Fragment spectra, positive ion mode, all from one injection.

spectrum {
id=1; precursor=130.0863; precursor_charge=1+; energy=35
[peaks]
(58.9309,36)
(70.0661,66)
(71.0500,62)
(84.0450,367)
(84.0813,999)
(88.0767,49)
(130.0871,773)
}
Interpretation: Ion formula C6H12NO2+; adduct and structure open. Confidence 1.00. Observed at 756 s.
Peaks: 70.0661 C4H8N+ (C2H4O2 lost); 71.0500 C4H7O+ (C2H5NO lost); 84.0450 C4H6NO+ (C2H6O lost); 84.0813 C5H10N+ (CH2O2 lost); 88.0767 C4H10NO+ (C2H2O lost); 130.0871 C6H12NO2+ precursor

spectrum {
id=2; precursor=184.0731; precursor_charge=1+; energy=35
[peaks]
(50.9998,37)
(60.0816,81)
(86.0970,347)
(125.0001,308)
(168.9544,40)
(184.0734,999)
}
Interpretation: Ion formula C5H15NO4P+; adduct and structure open. Confidence 1.00. Observed at 776 s.
Peaks: 60.0816 C3H10N+; 86.0970 C5H12N+ (H3PO4 lost); 125.0001 C2H6O4P+ (C3H9N lost); 184.0734 C5H15NO4P+ precursor

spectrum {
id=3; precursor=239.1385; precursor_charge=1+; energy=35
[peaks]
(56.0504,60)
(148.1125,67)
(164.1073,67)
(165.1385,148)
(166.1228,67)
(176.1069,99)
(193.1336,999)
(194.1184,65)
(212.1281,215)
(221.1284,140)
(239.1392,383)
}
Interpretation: Ion formula C12H19N2O3+; adduct and structure open. Confidence 0.98. Observed at 706 s.
Peaks: 56.0504 C3H6N+; 148.1125 C10H14N+ (C2H5NO3 lost); 164.1073 C10H14NO+ (C2H5NO2 lost); 165.1385 C10H17N2+ (C2H2O3 lost); 166.1228 C10H16NO+ (C2H3NO2 lost); 176.1069 C11H14NO+ (CH5NO2 lost); 193.1336 C11H17N2O+ (CH2O2 lost); 194.1184 C11H16NO2+ (CH3NO lost); 212.1281 C11H18NO3+ (HCN lost); 221.1284 C12H17N2O2+ (H2O lost); 239.1392 C12H19N2O3+ precursor
Possible structures for C12H18N2O3 [M+H]+ (probability): O=C(O)C1C2CNCC(C2)C2CCCC(=O)N21 0.04; 2-amino-6-(2-formyl-5-methylpyrrol-1-yl)hexanoic acid, Cc1ccc(C=O)n1CCCCC(N)C(=O)O (in silico) 0.04; O=C(O)C1CC2(CN1)CC1(CCCC1)NC2=O 0.03; other 0.89

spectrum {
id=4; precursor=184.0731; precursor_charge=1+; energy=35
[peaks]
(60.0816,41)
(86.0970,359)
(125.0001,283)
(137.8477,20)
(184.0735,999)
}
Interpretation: C5H15NO4P, seen as [M]+; assigned to Phosphocholine, C[N+](C)(C)CCOP(=O)([O-])O. Confidence 0.96. Observed at 753 s.
Peaks: 60.0816 C3H10N+ protonated trimethylamine; 86.0970 C5H12N+ (H3PO4 lost); 125.0001 C2H6O4P+ (C3H9N lost); 184.0735 C5H15NO4P+ precursor
Possible structures for C5H14NO4P [M]+ (probability): Phosphocholine, C[N+](C)(C)CCOP(=O)([O-])O 0.96; other 0.04

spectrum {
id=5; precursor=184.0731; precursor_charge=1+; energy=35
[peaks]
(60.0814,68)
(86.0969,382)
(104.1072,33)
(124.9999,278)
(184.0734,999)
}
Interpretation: C5H15NO4P, seen as [M]+; assigned to Phosphocholine, C[N+](C)(C)CCOP(=O)([O-])O. Confidence 0.96. Observed at 706 s.
Peaks: 60.0814 C3H10N+ protonated trimethylamine; 86.0969 C5H12N+ (H3PO4 lost); 104.1072 C5H14NO+ choline; 124.9999 C2H6O4P+ (C3H9N lost); 184.0734 C5H15NO4P+ precursor
Possible structures for C5H14NO4P [M]+ (probability): Phosphocholine, C[N+](C)(C)CCOP(=O)([O-])O 0.96; other 0.04

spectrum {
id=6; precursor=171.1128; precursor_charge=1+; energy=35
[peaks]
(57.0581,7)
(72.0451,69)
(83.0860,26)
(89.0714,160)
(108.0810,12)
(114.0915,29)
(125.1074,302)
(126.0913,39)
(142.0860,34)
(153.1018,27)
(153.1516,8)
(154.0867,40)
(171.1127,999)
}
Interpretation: Ion formula C8H15N2O2+; adduct and structure open. Confidence 0.99. Observed at 766 s.
Peaks: 72.0451 C3H6NO+ (C5H9NO lost); 83.0860 C6H11+ (C2H4N2O2 lost); 89.0714 C3H9N2O+ (C5H6O lost); 114.0915 C6H12NO+ (C2H3NO lost); 125.1074 C7H13N2+ (CH2O2 lost); 126.0913 C7H12NO+ (CH3NO lost); 142.0860 C7H12NO2+ (CH3N lost); 153.1018 C8H13N2O+ (H2O lost); 154.0867 C8H12NO2+ (NH3 lost); 171.1127 C8H15N2O2+ precursor
Possible structures for C8H14N2O2 [M+H]+ (probability): 1,5-diazecane-2,6-dione, O=C1CCCCNC(=O)CCN1 0.10; other 0.90

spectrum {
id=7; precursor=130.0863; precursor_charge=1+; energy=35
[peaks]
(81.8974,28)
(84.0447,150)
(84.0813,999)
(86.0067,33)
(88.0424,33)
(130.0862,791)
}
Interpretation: Ion formula C6H12NO2+; adduct and structure open. Class: Carboxylic acids and derivatives. Confidence 1.00. Observed at 710 s.
Peaks: 84.0447 C4H6NO+ (C2H6O lost); 84.0813 C5H10N+ (CH2O2 lost); 130.0862 C6H12NO2+ precursor

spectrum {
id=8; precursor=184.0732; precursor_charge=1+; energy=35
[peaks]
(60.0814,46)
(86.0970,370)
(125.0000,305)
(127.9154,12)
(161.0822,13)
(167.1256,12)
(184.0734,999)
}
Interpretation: C5H15NO4P, seen as [M]+; assigned to Phosphocholine, C[N+](C)(C)CCOP(=O)([O-])O. Confidence 0.96. Observed at 730 s.
Peaks: 60.0814 C3H10N+ protonated trimethylamine; 86.0970 C5H12N+ (H3PO4 lost); 125.0000 C2H6O4P+ (C3H9N lost); 184.0734 C5H15NO4P+ precursor
Possible structures for C5H14NO4P [M]+ (probability): Phosphocholine, C[N+](C)(C)CCOP(=O)([O-])O 0.96; other 0.04

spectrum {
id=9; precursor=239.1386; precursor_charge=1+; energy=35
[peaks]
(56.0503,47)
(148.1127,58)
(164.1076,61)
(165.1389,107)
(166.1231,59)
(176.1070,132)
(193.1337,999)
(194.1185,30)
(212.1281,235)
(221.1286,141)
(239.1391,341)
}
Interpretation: Ion formula C12H19N2O3+; adduct and structure open. Confidence 0.98. Observed at 786 s.
Peaks: 56.0503 C3H6N+; 148.1127 C10H14N+ (C2H5NO3 lost); 164.1076 C10H14NO+ (C2H5NO2 lost); 165.1389 C10H17N2+ (C2H2O3 lost); 166.1231 C10H16NO+ (C2H3NO2 lost); 176.1070 C11H14NO+ (CH5NO2 lost); 193.1337 C11H17N2O+ (CH2O2 lost); 212.1281 C11H18NO3+ (HCN lost); 221.1286 C12H17N2O2+ (H2O lost); 239.1391 C12H19N2O3+ precursor
Possible structures for C12H18N2O3 [M+H]+ (probability): O=C(O)C1C2CNCC(C2)C2CCCC(=O)N21 0.04; 2-amino-6-(2-formyl-5-methylpyrrol-1-yl)hexanoic acid, Cc1ccc(C=O)n1CCCCC(N)C(=O)O (in silico) 0.04; O=C(O)C1CC2(CN1)CC1(CCCC1)NC2=O 0.03; other 0.89

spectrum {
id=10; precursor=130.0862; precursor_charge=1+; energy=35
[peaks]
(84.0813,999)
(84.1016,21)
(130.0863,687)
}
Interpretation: Ion C6H12NO2+, likely [M+H]+ of C6H11NO2; structure open. Confidence 0.96. Observed at 733 s.
Peaks: 84.0813 C5H10N+ (CH2O2 lost); 130.0863 C6H12NO2+ precursor
Possible structures for C6H11NO2 [M+H]+ (probability): Pipecolic acid, O=C(O)C1CCCCN1 0.14; other 0.86

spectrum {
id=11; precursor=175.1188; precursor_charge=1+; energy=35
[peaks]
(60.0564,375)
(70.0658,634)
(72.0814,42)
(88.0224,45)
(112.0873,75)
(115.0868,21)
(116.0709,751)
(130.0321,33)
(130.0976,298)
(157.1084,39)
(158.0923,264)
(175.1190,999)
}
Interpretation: Level 2: Arginine | C6H14N4O2 | [M+H]+ | NC(CCCNC(=N)N)C(=O)O Regioisomers cannot be ruled out by MS2. Observed at 783 s.
Peaks: 70.0658 C4H8N+; 72.0814 C4H10N+; 112.0873 C5H10N3+ (CH5NO2 lost); 115.0868 C5H11N2O+ (CH4N2O lost); 116.0709 C5H10NO2+ (CH5N3 lost); 130.0976 C5H12N3O+ (CH3NO lost); 157.1084 C6H13N4O+ (H2O lost); 158.0923 C6H12N3O2+ (NH3 lost); 175.1190 C6H15N4O2+ precursor

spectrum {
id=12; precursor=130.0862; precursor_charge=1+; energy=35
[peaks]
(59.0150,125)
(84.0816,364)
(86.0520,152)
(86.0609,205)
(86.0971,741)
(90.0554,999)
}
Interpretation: Ion formula C6H12NO2+; adduct and structure open. Confidence 1.00. Observed at 733 s.
Peaks: 84.0816 C5H10N+ (CH2O2 lost); 86.0609 C4H8NO+ (C2H4O lost); 86.0971 C5H12N+ (CO2 lost); 90.0554 C3H8NO2+ (C3H4 lost)
Possible structures for C6H11NO2 [M+H]+ (probability): 2-(prop-1-en-2-ylamino)propanoic acid, C=C(C)NC(C)C(=O)O 0.23; other 0.77

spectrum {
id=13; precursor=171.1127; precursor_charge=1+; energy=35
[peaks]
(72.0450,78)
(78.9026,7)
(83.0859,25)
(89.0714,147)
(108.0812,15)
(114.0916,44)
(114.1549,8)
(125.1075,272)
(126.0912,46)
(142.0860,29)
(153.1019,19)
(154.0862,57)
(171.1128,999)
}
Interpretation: Ion formula C8H15N2O2+; adduct and structure open. Confidence 0.99. Observed at 790 s.
Peaks: 72.0450 C3H6NO+ (C5H9NO lost); 83.0859 C6H11+ (C2H4N2O2 lost); 89.0714 C3H9N2O+ (C5H6O lost); 108.0812 C7H10N+ (CH5NO2 lost); 114.0916 C6H12NO+ (C2H3NO lost); 125.1075 C7H13N2+ (CH2O2 lost); 126.0912 C7H12NO+ (CH3NO lost); 142.0860 C7H12NO2+ (CH3N lost); 153.1019 C8H13N2O+ (H2O lost); 154.0862 C8H12NO2+ (NH3 lost); 171.1128 C8H15N2O2+ precursor
Possible structures for C8H14N2O2 [M+H]+ (probability): 1,5-diazecane-2,6-dione, O=C1CCCCNC(=O)CCN1 0.10; other 0.90

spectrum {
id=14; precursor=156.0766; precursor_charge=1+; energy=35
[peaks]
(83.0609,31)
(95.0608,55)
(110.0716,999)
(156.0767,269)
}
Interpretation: C6H9N3O2, seen as [M+H]+; assigned to histidine, NC(Cc1c[nH]cn1)C(=O)O. Confidence 0.90. Observed at 713 s.
Peaks: 95.0608 C5H7N2+ (CH3NO2 lost); 110.0716 C5H8N3+ histidine immonium; 156.0767 C6H10N3O2+ precursor
Possible structures for C6H9N3O2 [M+H]+ (probability): histidine, NC(Cc1c[nH]cn1)C(=O)O 0.90; other 0.10

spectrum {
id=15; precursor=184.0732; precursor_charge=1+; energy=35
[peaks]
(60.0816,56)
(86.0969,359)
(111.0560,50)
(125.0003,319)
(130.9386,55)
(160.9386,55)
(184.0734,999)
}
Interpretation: C5H15NO4P, seen as [M]+; assigned to Phosphocholine, C[N+](C)(C)CCOP(=O)([O-])O. Confidence 0.94. Observed at 800 s.
Peaks: 60.0816 C3H10N+ protonated trimethylamine; 86.0969 C5H12N+ (H3PO4 lost); 125.0003 C2H6O4P+ (C3H9N lost); 184.0734 C5H15NO4P+ precursor
Possible structures for C5H14NO4P [M]+ (probability): Phosphocholine, C[N+](C)(C)CCOP(=O)([O-])O 0.94; other 0.06

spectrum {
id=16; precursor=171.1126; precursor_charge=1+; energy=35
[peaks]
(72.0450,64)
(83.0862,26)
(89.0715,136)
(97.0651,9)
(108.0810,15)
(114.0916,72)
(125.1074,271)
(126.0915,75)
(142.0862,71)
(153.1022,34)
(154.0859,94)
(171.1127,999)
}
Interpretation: Ion formula C8H15N2O2+; adduct and structure open. Confidence 0.99. Observed at 743 s.
Peaks: 72.0450 C3H6NO+ (C5H9NO lost); 83.0862 C6H11+ (C2H4N2O2 lost); 89.0715 C3H9N2O+ (C5H6O lost); 108.0810 C7H10N+ (CH5NO2 lost); 114.0916 C6H12NO+ (C2H3NO lost); 125.1074 C7H13N2+ (CH2O2 lost); 126.0915 C7H12NO+ (CH3NO lost); 142.0862 C7H12NO2+ (CH3N lost); 153.1022 C8H13N2O+ (H2O lost); 154.0859 C8H12NO2+ (NH3 lost); 171.1127 C8H15N2O2+ precursor
Possible structures for C8H14N2O2 [M+H]+ (probability): 1,5-diazecane-2,6-dione, O=C1CCCCNC(=O)CCN1 0.10; other 0.90

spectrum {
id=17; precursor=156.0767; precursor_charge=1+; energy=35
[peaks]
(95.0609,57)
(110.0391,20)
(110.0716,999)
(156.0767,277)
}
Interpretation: C6H9N3O2, seen as [M+H]+; assigned to histidine, NC(Cc1c[nH]cn1)C(=O)O. Confidence 0.90. Observed at 688 s.
Peaks: 95.0609 C5H7N2+ (CH3NO2 lost); 110.0716 C5H8N3+ histidine immonium; 156.0767 C6H10N3O2+ precursor
Possible structures for C6H9N3O2 [M+H]+ (probability): histidine, NC(Cc1c[nH]cn1)C(=O)O 0.90; other 0.10

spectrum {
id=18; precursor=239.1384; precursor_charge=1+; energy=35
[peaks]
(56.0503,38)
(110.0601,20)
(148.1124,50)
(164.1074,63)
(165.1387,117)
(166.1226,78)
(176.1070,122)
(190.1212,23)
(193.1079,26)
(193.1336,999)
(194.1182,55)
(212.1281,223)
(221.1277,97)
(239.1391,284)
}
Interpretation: Ion formula C12H19N2O3+; adduct and structure open. Confidence 0.98. Observed at 763 s.
Peaks: 148.1124 C10H14N+ (C2H5NO3 lost); 164.1074 C10H14NO+ (C2H5NO2 lost); 165.1387 C10H17N2+ (C2H2O3 lost); 166.1226 C10H16NO+ (C2H3NO2 lost); 176.1070 C11H14NO+ (CH5NO2 lost); 193.1336 C11H17N2O+ (CH2O2 lost); 194.1182 C11H16NO2+ (CH3NO lost); 212.1281 C11H18NO3+ (HCN lost); 221.1277 C12H17N2O2+ (H2O lost); 239.1391 C12H19N2O3+ precursor
Possible structures for C12H18N2O3 [M+H]+ (probability): O=C(O)C1C2CNCC(C2)C2CCCC(=O)N21 0.04; 2-amino-6-(2-formyl-5-methylpyrrol-1-yl)hexanoic acid, Cc1ccc(C=O)n1CCCCC(N)C(=O)O (in silico) 0.04; O=C(O)C1CC2(CN1)CC1(CCCC1)NC2=O 0.03; other 0.89

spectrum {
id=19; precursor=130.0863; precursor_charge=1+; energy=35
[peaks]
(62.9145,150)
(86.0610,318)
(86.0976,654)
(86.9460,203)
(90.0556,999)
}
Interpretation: Ion formula C6H12NO2+; adduct and structure open. Confidence 1.00. Observed at 756 s.
Peaks: 86.0610 C4H8NO+ (C2H4O lost); 86.0976 C5H12N+ (CO2 lost); 90.0556 C3H8NO2+ (C3H4 lost)
Possible structures for C6H11NO2 [M+H]+ (probability): 2-(prop-1-en-2-ylamino)propanoic acid, C=C(C)NC(C)C(=O)O 0.23; other 0.77

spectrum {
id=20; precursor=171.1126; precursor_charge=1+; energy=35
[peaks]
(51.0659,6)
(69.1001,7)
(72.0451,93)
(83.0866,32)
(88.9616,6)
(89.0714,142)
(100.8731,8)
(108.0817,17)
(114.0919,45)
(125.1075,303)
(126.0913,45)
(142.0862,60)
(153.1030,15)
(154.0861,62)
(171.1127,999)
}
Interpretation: Ion formula C8H15N2O2+; adduct and structure open. Confidence 0.99. Observed at 699 s.
Peaks: 72.0451 C3H6NO+ (C5H9NO lost); 83.0866 C6H11+ (C2H4N2O2 lost); 89.0714 C3H9N2O+ (C5H6O lost); 108.0817 C7H10N+ (CH5NO2 lost); 114.0919 C6H12NO+ (C2H3NO lost); 125.1075 C7H13N2+ (CH2O2 lost); 126.0913 C7H12NO+ (CH3NO lost); 142.0862 C7H12NO2+ (CH3N lost); 153.1030 C8H13N2O+ (H2O lost); 154.0861 C8H12NO2+ (NH3 lost); 171.1127 C8H15N2O2+ precursor
Possible structures for C8H14N2O2 [M+H]+ (probability): 1,5-diazecane-2,6-dione, O=C1CCCCNC(=O)CCN1 0.10; other 0.90

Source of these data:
Source: Mus musculus
Instrument: Thermo Q Exactive Orbitrap
Treatment: 13C-glucose infusion of dam for 3 hours
Material: fetal brain
Health: normal pregnancy (euglycemic)
Genotype: wild type dam
Time: embryonic day 15
Data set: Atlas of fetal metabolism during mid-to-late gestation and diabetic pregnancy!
